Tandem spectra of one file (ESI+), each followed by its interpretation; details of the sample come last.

add_spectrum(SpectrumId=1, PrecursorMz=260.0894, Charge="1+", mzs=[260.0895,132.0810,121.1013,227.1281,179.1067,181.1225,86.0966,191.1072,225.1117,214.1439,207.1017,119.0857,196.1336,165.0910,70.0654,84.0810,189.0912,209.1173], intensities=[100,11,9,8,7,6,5,5,5,4,4,3,3,3,3,3,3,3], assignment=["C12H15NNaO4+ (precursor)","C9H10N+","C9H13+","","C11H15O2+ loss of CNNaO2","","C5H12N+","C12H15O2+ loss of NNaO2","","","C12H15O3+ loss of NNaO","C9H11+","","C10H13O2+ loss of C2H2NNaO2","C4H8N+","C5H10N+","C12H13O2+ loss of H2NNaO2",""])
Assignment: C12H15NNaO4+; most likely C12H15NO4 as [M+Na]+. No structure assigned. Another ion of the same compound would help confirm this. Eluted at 2.7 min.

add_spectrum(SpectrumId=2, PrecursorMz=323.1969, Charge="1+", mzs=[168.1020,108.0808,180.1021,166.0864,305.1859,169.1054,138.0917,245.1649,156.1019,124.0759,181.1055,125.0236,109.0842,150.0916,306.1896,95.0855,120.0810], intensities=[100,68,60,20,19,11,11,11,9,8,7,6,6,5,4,3,3], assignment=["C9H14NO2+","C7H10N+","C10H14NO2+","C9H12NO2+","C17H25N2O3+ loss of H2O","","C8H12NO+","C15H21N2O+ loss of C2H6O3","C8H14NO2+","C7H10NO+","","C6H5O3+","","C9H12NO+","","",""])
Assignment: Best ion formula, uncertain: C17H27N2O4+. Eluted at 3.1 min.

add_spectrum(SpectrumId=3, PrecursorMz=388.2541, Charge="1+", mzs=[89.0597,133.0862,371.2275,177.1123,90.0631,87.0441,134.0895,372.2310], intensities=[100,52,11,11,4,4,4,2], assignment=["C4H9O2+ from *CCOCCO","C6H13O3+ from *CCOCCOCCO","C16H35O9+ loss of NH3","C8H17O4+ from *CCOCCOCCOCCO","","C4H7O2+","",""])
Assignment: C16H34O9, seen as [M+NH4]+; assigned to Octaethylene glycol, OCCOCCOCCOCCOCCOCCOCCOCCO. Likely class: Organooxygen compounds. Eluted at 2.4 min.
Structure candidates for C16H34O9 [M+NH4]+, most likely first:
Octaethylene glycol, OCCOCCOCCOCCOCCOCCOCCOCCO 0.90
other 0.10

add_spectrum(SpectrumId=4, PrecursorMz=295.0966, Charge="1+", mzs=[295.0964,277.0859,253.0861,121.0287,278.0899,211.0763,249.0916,277.1556,267.1021,136.0763,81.0339,234.1131,152.1075,233.0807,107.0493,101.0601,91.8886,192.1024], intensities=[100,78,46,26,20,19,17,15,15,15,14,12,11,11,11,10,10,10], assignment=["C18H15O4+ (precursor)","C18H13O3+ loss of H2O","C16H13O3+ loss of C2H2O","C7H5O2+","","C14H11O2+ loss of C4H4O2","C17H13O2+ loss of CH2O2","","C17H15O3+ loss of CO","","C5H5O+","","","","C7H7O+","","",""])
Assignment: The ion is best explained as C18H15O4+. Eluted at 3.0 min.

add_spectrum(SpectrumId=5, PrecursorMz=313.1071, Charge="1+", mzs=[295.0965,277.0860,296.1007,253.0860,121.0285,185.1078,211.0757,278.0894,267.1014,169.1055,249.0910,101.0598,168.1022,213.1390,105.0700,147.0444,55.0547,118.0864], intensities=[100,50,21,20,13,10,10,9,9,8,7,7,7,6,5,5,4,4], assignment=["C18H15O4+ loss of H2O","C18H13O3+ loss of 2 H2O","","C16H13O3+ loss of C2H4O2","C7H5O2+","","C14H11O2+","","C17H15O3+ loss of CH2O2","","C17H13O2+ loss of CH2O2 + H2O","C5H9O2+","","","C8H9+","C9H7O2+","C4H7+",""])
Assignment: C18H17O5+; most likely C18H16O5 as [M+H]+. No structure assigned. Eluted at 3.0 min.

add_spectrum(SpectrumId=6, PrecursorMz=255.0976, Charge="1+", mzs=[238.0710,237.0869,239.0743,101.0598,138.0188,219.0764,220.0604,194.0816,55.0547,238.1068,210.0585,255.0980,137.0601,210.1128,165.0917,95.0492,183.1020,137.0348], intensities=[100,38,16,11,9,7,7,5,4,4,4,4,4,4,4,3,3,3], assignment=["C11H12NO5+ loss of NH3","C11H13N2O4+ loss of H2O","","C5H9O2+","C6H4NO3+","C11H11N2O3+ loss of 2 H2O","C11H10NO4+ loss of H2O + NH3","C10H12NO3+ loss of CH3NO2","C4H7+","","","C11H15N2O5+ (precursor)","","","","","",""])
Assignment: Ion formula C11H15N2O5+; adduct and structure open. Eluted at 2.3 min.

add_spectrum(SpectrumId=7, PrecursorMz=261.1600, Charge="1+", mzs=[202.0867,160.0758,60.0812,203.0902,261.1594,86.0965,161.0791,102.0373,170.0601,245.0921], intensities=[100,55,38,13,9,6,6,3,3,2], assignment=["C12H12NO2+ loss of C3H9N","C10H10NO+","C3H10N+","","C15H21N2O2+ (precursor)","C5H12N+","","","",""])
Assignment: Ion formula C15H21N2O2+; adduct and structure open. Likely class: Carboxylic acids and derivatives. Eluted at 2.5 min.

add_spectrum(SpectrumId=8, PrecursorMz=270.1487, Charge="1+", mzs=[270.1489,170.0965,101.0598,172.0758,55.0547,171.0999,105.0700,83.0492,242.1021,180.1022,70.0654,126.0914,247.0263,252.1228,59.0496,164.1072,208.0968,140.0709], intensities=[100,66,25,19,17,9,6,6,4,3,3,3,3,2,2,2,2,2], assignment=["C17H20NO2+ (precursor)","C12H12N+","C5H9O2+","C11H10NO+ loss of C6H10O","C4H7+","","C8H9+","C5H7O+","","C10H14NO2+ loss of C7H6","C4H8N+","C7H12NO+","","","","","",""])
Assignment: Ion formula C17H20NO2+; adduct and structure open. Eluted at 2.7 min.
Structure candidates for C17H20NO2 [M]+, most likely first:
O=C(O)CCCC[n+]1ccc(Cc2ccccc2)cc1 (in silico) 0.06
Cc1cc(-c2ccccc2)cc[n+]1CCCCC(=O)O (in silico) 0.04
O=C(O)CCCC[n+]1cccc(Cc2ccccc2)c1 (in silico) 0.03
other 0.87

add_spectrum(SpectrumId=9, PrecursorMz=371.2277, Charge="1+", mzs=[89.0597,133.0862,177.1124,86.0965,70.0654,87.0441,134.0894,132.1021,99.0441,90.0632,72.0811,103.0391,214.1078,371.2276,81.0337,246.0973], intensities=[100,54,11,7,4,4,4,4,3,3,3,3,2,2,2,2], assignment=["C4H9O2+ from *CCOCCO","C6H13O3+ from *CCOCCOCCO","C8H17O4+ from *CCOCCOCCOCCO","","","","","","","","","","","C16H35O9+ (precursor)","",""])
Assignment: C16H34O9, seen as [M+H]+; assigned to Octaethylene glycol, OCCOCCOCCOCCOCCOCCOCCOCCO. Likely class: Organooxygen compounds. Eluted at 2.4 min.
Structure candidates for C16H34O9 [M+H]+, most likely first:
Octaethylene glycol, OCCOCCOCCOCCOCCOCCOCCOCCO 0.90
other 0.10

add_spectrum(SpectrumId=10, PrecursorMz=226.1439, Charge="1+", mzs=[194.1180,166.1228,138.1281,208.1335,124.1124,182.1178,152.1072,195.1215,97.1012,55.0547,164.1073,226.1434,98.0602,208.0973,90.9766,109.0650,126.0916,163.1119], intensities=[100,21,17,16,14,14,12,11,8,7,7,6,6,5,5,5,4,4], assignment=["C11H16NO2+ loss of CH4O","C10H16NO+ loss of C2H4O2","C9H16N+ loss of C3H4O3","C12H18NO2+ loss of H2O","C8H14N+","C10H16NO2+ loss of C2H4O","C9H14NO+ loss of C3H6O2","","C7H13+","C4H7+","C10H14NO+ loss of C2H6O2","C12H20NO3+ (precursor)","C5H8NO+","","","C7H9O+","C7H12NO+","C11H15O+ loss of CH5NO2"])
Assignment: Ion formula C12H20NO3+; adduct and structure open. Eluted at 3.1 min.

add_spectrum(SpectrumId=11, PrecursorMz=414.2125, Charge="1+", mzs=[361.1646,379.1752,287.1642,333.1697,380.1784,362.1679,305.1747,259.1694,288.1675,215.1795,89.0597,334.1721,261.1851,86.0966,373.1987,70.0654,213.1640,133.0861], intensities=[100,89,46,38,22,21,16,16,11,10,9,8,7,7,6,5,5,5], assignment=["C20H25O6+ loss of 2 H2O + NH3","C20H27O7+ loss of H2O + NH3","C18H23O3+","C19H25O5+ loss of CH7NO3","","","C18H25O4+","C17H23O2+","","C16H23+","C4H9O2+","","C17H25O2+","","","","C16H21+","C6H13O3+"])
Assignment: C20H32NO8+; most likely C20H28O8 as [M+NH4]+. No structure assigned. Eluted at 3.0 min.

add_spectrum(SpectrumId=12, PrecursorMz=444.2444, Charge="1+", mzs=[155.0704,86.0965,173.0811,103.0391,99.0441,70.0654,111.0443,95.0492,81.0336,205.1071,215.1385,141.0552,72.0810,127.0759,97.0285,229.1547,136.0760,120.0810], intensities=[100,53,29,26,21,17,17,13,13,13,12,12,11,11,9,8,8,8], assignment=["C8H11O3+","","C8H13O4+","C4H7O3+","C5H7O2+","","C6H7O2+","C6H7O+","C5H5O+","C9H17O5+","","C7H9O3+","","C7H11O2+","C5H5O2+","","",""])
Assignment: Ion formula C18H38NO11+; adduct and structure open. Likely class: Organooxygen compounds. Eluted at 2.5 min.

add_spectrum(SpectrumId=13, PrecursorMz=287.1753, Charge="1+", mzs=[287.1754,187.1233,101.0598,55.0547,86.0965,188.1268,160.1333,186.0918,91.0543,90.9766,72.0810,125.0233,83.0491,235.1324,164.0702,186.1497,84.0444,111.0441], intensities=[100,27,5,4,4,3,3,2,2,2,2,2,2,2,2,2,1,1], assignment=["C17H23N2O2+ (precursor)","C12H15N2+","C5H9O2+","C4H7+","C5H12N+","","C8H18NO2+","C12H12NO+","C7H7+","","C4H10N+","","C5H7O+","","C9H10NO2+","","C4H6NO+","C6H7O2+"])
Assignment: Ion formula C17H23N2O2+; adduct and structure open. Eluted at 2.8 min.

add_spectrum(SpectrumId=14, PrecursorMz=223.1075, Charge="1+", mzs=[177.1024,205.0974,105.0700,161.1074,206.1178,223.1075,206.0812,200.9730,164.1072,211.0714,178.0864,144.0811,155.9748,141.9589,113.9639,101.0597,177.9567,207.1129], intensities=[100,89,69,66,49,39,27,27,26,26,24,22,21,19,19,18,16,15], assignment=["C10H13N2O+ loss of CH2O2","C11H13N2O2+ loss of H2O","C8H9+","C10H13N2+ loss of CH2O3","","C11H15N2O3+ (precursor)","C11H12NO3+ loss of NH3","","C10H14NO+ loss of CHNO2","","C10H12NO2+ loss of CH3NO","C10H10N+ loss of CH5NO3","","","","C5H9O2+","",""])
Assignment: C11H15N2O3+; most likely C11H14N2O3 as [M+H]+. No structure assigned. Eluted at 2.3 min.

add_spectrum(SpectrumId=15, PrecursorMz=342.1704, Charge="1+", mzs=[342.1694,58.0656,86.0965,297.1116,301.1756,283.1652,70.0655,265.0861,101.0598,84.0809,116.0708,315.1923,180.0656,224.1285,223.1076,132.1022,155.0454,206.1178], intensities=[100,40,37,34,34,25,24,23,18,16,16,15,15,14,14,14,13,13], assignment=["C20H24NO4+ (precursor)","C3H8N+","C5H12N+","C18H17O4+ loss of C2H7N","","","C4H8N+","C17H13O3+ loss of C3H11NO","C5H9O2+","C5H10N+","C5H10NO2+","","C9H10NO3+","C12H18NO3+","","C6H14NO2+","","C12H16NO2+"])
Assignment: Best ion formula, uncertain: C20H24NO4+. Eluted at 2.5 min.

add_spectrum(SpectrumId=16, PrecursorMz=253.1658, Charge="1+", mzs=[194.1180,253.1659,195.1214,176.1071,94.0651,60.0560,208.0973,101.0598,60.0449,236.0915,236.1394,70.0654,236.1281,55.0548], intensities=[100,47,12,11,8,6,5,4,2,2,2,2,2,2], assignment=["C11H16NO2+ loss of CH5N3","C12H21N4O2+ (precursor)","","C11H14NO+ loss of CH7N3O","C6H8N+","","","C5H9O2+","","","","","",""])
Assignment: Best ion formula, uncertain: C12H21N4O2+. Eluted at 2.4 min.

add_spectrum(SpectrumId=17, PrecursorMz=253.1182, Charge="1+", mzs=[239.1026,149.0711,240.1063,253.1184,176.0709,236.0918,193.0977,236.0376,202.0503,137.0713,211.1079,150.0743], intensities=[100,33,13,10,9,5,5,4,4,4,3,3], assignment=["C11H15N2O4+ loss of CH2","C8H9N2O+","","C12H17N2O4+ (precursor)","C10H10NO2+ loss of C2H7NO2","C12H14NO4+ loss of NH3","C10H13N2O2+ loss of C2H4O2","","","","",""])
Assignment: Ion formula C12H17N2O4+; adduct and structure open. Eluted at 2.6 min.

add_spectrum(SpectrumId=18, PrecursorMz=430.2288, Charge="1+", mzs=[155.0704,99.0441,86.0965,173.0811,141.0549,95.0492,125.0600,81.0337,156.0736,111.0443,70.0655,205.1075,127.0755,72.0810,97.0286,75.0443,113.0598,109.0286], intensities=[100,18,16,15,12,11,10,10,9,8,8,7,7,7,5,5,4,4], assignment=["C8H11O3+","C5H7O2+","","C8H13O4+","C7H9O3+","C6H7O+","C7H9O2+","C5H5O+","","C6H7O2+","","C9H17O5+","C7H11O2+","","C5H5O2+","C3H7O2+","C6H9O2+",""])
Assignment: C17H36NO11+; most likely C17H32O11 as [M+NH4]+. No structure assigned. Likely class: Organooxygen compounds. Eluted at 2.3 min.

add_spectrum(SpectrumId=19, PrecursorMz=379.1754, Charge="1+", mzs=[287.1642,259.1693,215.1795,333.1695,89.0598,95.0856,121.1014,361.1648,305.1748,261.1853,238.1077,166.0865,213.1642,81.0701,226.1074,241.1591,288.1675,167.1067], intensities=[100,46,39,35,25,24,23,22,20,19,19,17,16,16,15,14,14,11], assignment=["C18H23O3+ loss of C2H4O4","C17H23O2+","C16H23+","C19H25O5+ loss of CH2O2","C4H9O2+","C7H11+","C9H13+","C20H25O6+ loss of H2O","C18H25O4+ loss of C2H2O3","C17H25O2+","","","C16H21+","C6H9+","","C17H21O+","","C10H15O2+"])
Assignment: Ion formula C20H27O7+; adduct and structure open. Eluted at 3.0 min.

add_spectrum(SpectrumId=20, PrecursorMz=446.1807, Charge="1+", mzs=[249.0757,70.0654,231.0653,86.0965,250.0793,139.0390,259.0604,81.0336,263.1399,180.1023,84.0809,277.0703,221.0807,72.0810,401.1227,120.0814,91.8883,203.0707], intensities=[100,21,16,15,15,11,10,9,7,7,6,5,5,4,4,4,4,3], assignment=["C13H13O5+","","C13H11O4+","","","C7H7O3+","C14H11O5+","C5H5O+","","C10H14NO2+","","C14H13O6+","C12H13O4+","","C21H21O8+ loss of C2H7N","","",""])
Assignment: Ion formula C23H28NO8+; adduct and structure open. Eluted at 2.9 min.

add_spectrum(SpectrumId=21, PrecursorMz=170.1177, Charge="1+", mzs=[138.0917,170.1176,100.1121,110.0965,110.0602,95.0855,142.1467,140.1073,85.0649,111.0806,93.0699,127.1119,97.0649,125.0964,69.0702,67.0545,113.1074,82.0653], intensities=[100,55,49,46,45,40,39,36,18,16,15,14,13,12,12,11,11,11], assignment=["C8H12NO+ loss of CH4O","C9H16NO2+ (precursor)","C6H14N+ loss of C3H2O2","C7H12N+ loss of C2H4O2","C6H8NO+ loss of C3H8O","C7H11+ loss of C2H5NO2","","C8H14NO+ loss of CH2O","C5H9O+ loss of C4H7NO","C7H11O+ loss of C2H5NO","C7H9+ loss of C2H7NO2","C8H15O+ loss of HNCO","C6H9O+ loss of C3H7NO","C8H13O+ loss of CH3NO","C5H9+","C5H7+","","C5H8N+ loss of C4H8O2"])
Assignment: Ion formula C9H16NO2+; adduct and structure open. Eluted at 2.5 min.

add_spectrum(SpectrumId=22, PrecursorMz=548.3655, Charge="1+", mzs=[89.0598,133.0862,87.0441,177.1124,70.0654,131.0706,134.0897,86.0965,90.0631,73.0651,120.0811], intensities=[100,46,11,10,5,4,4,3,3,2,2], assignment=["C4H9O2+","C6H13O3+","C4H7O2+","C8H17O4+","","","","","","",""])
Assignment: C24H54NO12+; most likely C24H50O12 as [M+NH4]+. No structure assigned. Likely class: Organooxygen compounds. Eluted at 2.7 min.
Structure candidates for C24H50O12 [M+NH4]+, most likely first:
CCOCCOCCOCCOCCOCCOCCOCCOCCOCCOCCOCCO (in silico) 0.13
other 0.87

add_spectrum(SpectrumId=23, PrecursorMz=420.2498, Charge="1+", mzs=[420.2493,168.1020,72.0810,295.1653,249.1598,277.1548,194.1055,180.1021,321.1810,108.0808,126.0916,120.0810,303.1705,55.0547,83.0856,162.0912,150.0914,374.2438], intensities=[100,55,50,44,42,37,33,31,27,18,15,14,13,9,9,9,9,8], assignment=["C22H34N3O5+ (precursor)","C9H14NO2+","C4H10N+","C15H23N2O4+","C14H21N2O2+","C15H21N2O3+","C10H14N2O2+•","C10H14NO2+","C17H25N2O4+ loss of C5H9NO","C7H10N+","C7H12NO+","C8H10N+","C17H23N2O3+","C4H7+","C6H11+","C10H12NO+","C9H12NO+","C21H32N3O3+ loss of CH2O2"])
Assignment: Ion formula C22H34N3O5+; adduct and structure open. Eluted at 3.1 min.

add_spectrum(SpectrumId=24, PrecursorMz=197.1176, Charge="1+", mzs=[197.1177,179.1068,81.0336,135.1171,152.1071,107.0856,133.1014,161.0961,119.0857,93.0699,91.0542,105.0700,81.0701,95.0856,180.1102,79.0544,67.0545,161.1325], intensities=[100,96,93,57,56,37,32,29,24,17,15,15,13,13,11,10,9,8], assignment=["C11H17O3+ (precursor)","C11H15O2+ loss of H2O","C5H5O+","C10H15+ loss of CH2O3","","C8H11+ loss of C3H6O3","C10H13+ loss of CH2O2 + H2O","C11H13O+ loss of 2 H2O","C9H11+ loss of C2H6O3","C7H9+","C7H7+","C8H9+ loss of C3H8O3","C6H9+","C7H11+","","C6H7+","C5H7+",""])
Assignment: Ion formula C11H17O3+; adduct and structure open. Eluted at 2.8 min.
Structure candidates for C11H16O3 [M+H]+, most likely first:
Loliolide, CC1(C)CC(O)CC2(C)OC(=O)C=C12 0.18
other 0.82

add_spectrum(SpectrumId=25, PrecursorMz=272.1282, Charge="1+", mzs=[272.1281,172.0758,101.0598,55.0547,173.0792,83.0492,180.1022,212.0709,59.0496,173.1076,208.0974,226.0864,254.0810,210.1129,126.0917,86.0965,126.0552,105.0701], intensities=[100,60,25,15,6,5,5,4,3,3,3,3,2,2,2,2,2,2], assignment=["C16H18NO3+ (precursor)","C11H10NO+","C5H9O2+","C4H7+","","C5H7O+","C10H14NO2+ loss of C6H4O","C13H10NO2+ loss of C3H8O","C3H7O+","","C11H14NO3+ loss of C5H4","C14H12NO2+ loss of C2H6O","","","","","",""])
Assignment: Ion formula C16H18NO3+; adduct and structure open. Eluted at 2.6 min.

add_spectrum(SpectrumId=26, PrecursorMz=222.1126, Charge="1+", mzs=[120.0810,166.0864,148.0760,99.0441,121.0842,176.1073,222.1126,141.9589,200.9726,155.9749,113.9638,167.0900,159.9692,57.0340,81.0336,131.0496,178.1229,149.0793], intensities=[100,36,34,13,8,7,6,6,6,5,5,4,4,3,3,3,3,3], assignment=["C8H10N+","C9H12NO2+ loss of C3H4O","","","","C11H14NO+ loss of CH2O2","C12H16NO3+ (precursor)","","","","","","","C3H5O+","","C9H7O+ loss of C3H9NO2","",""])
Assignment: [M+H]+ of C12H15NO3; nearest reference c1(CC(NC(=O)CC)C(=O)O)ccccc1, or a close isomer. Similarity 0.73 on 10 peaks. Eluted at 3.0 min.

add_spectrum(SpectrumId=27, PrecursorMz=328.1544, Charge="1+", mzs=[228.1019,328.1540,101.0598,210.0916,55.0548,147.0443,229.1054,293.1536,213.0914,83.0493,80.0497,212.1073,211.0956,86.0965,116.0708,211.1231,105.0700,145.1012], intensities=[100,37,29,23,21,21,16,10,9,8,7,6,5,4,4,4,4,4], assignment=["C14H14NO2+","C19H22NO4+ (precursor)","C5H9O2+","C14H12NO+","C4H7+","C9H7O2+","","","C14H13O2+","C5H7O+","C5H6N+","C14H14NO+","","C5H12N+","C5H10NO2+","","C8H9+",""])
Assignment: Ion formula C19H22NO4+; adduct and structure open. Eluted at 3.0 min.

add_spectrum(SpectrumId=28, PrecursorMz=251.1853, Charge="1+", mzs=[59.0496,216.1020,117.0912,57.0340,148.0760,206.1178,144.0810,234.1123,235.1078,100.0758,188.1075,180.1022,60.0529,233.0811,208.0972,177.0913,251.1852,191.0709], intensities=[100,13,11,8,8,7,6,6,4,4,4,4,3,3,3,3,3,3], assignment=["C3H7O+","","C6H13O2+","C3H5O+","","","","","","","","","","","","","C12H27O5+ (precursor)",""])
Assignment: C12H27O5+; most likely C12H26O5 as [M+H]+. No structure assigned. Likely class: Organooxygen compounds. Eluted at 2.8 min.
Structure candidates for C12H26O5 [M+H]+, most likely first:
Tetrapropylene glycol, CC(O)COC(C)COC(C)COC(C)CO 0.48
CC(O)COC(C)COCC(C)OCC(C)O 0.04
other 0.48

add_spectrum(SpectrumId=29, PrecursorMz=313.1759, Charge="1+", mzs=[313.1759,101.0598,196.0973,86.0965,96.0444,70.0655,100.0757,126.0915,55.0547,72.0811,136.0761,268.1179,150.0916,83.0492,213.1025,81.0336,154.0864,208.0978], intensities=[100,11,9,4,4,4,3,3,3,2,2,2,2,2,2,2,2,2], assignment=["C15H25N2O5+ (precursor)","C5H9O2+","C10H14NO3+","C5H12N+","C5H6NO+","C4H8N+","C5H10NO+","C7H12NO+","C4H7+","C4H10N+","C8H10NO+","C13H18NO5+ loss of C2H7N","C9H12NO+","C5H7O+","C13H13N2O+","C5H5O+","C8H12NO2+","C11H14NO3+"])
Assignment: Ion formula C15H25N2O5+; adduct and structure open. Another ion of the same compound would help confirm this. Eluted at 2.3 min.
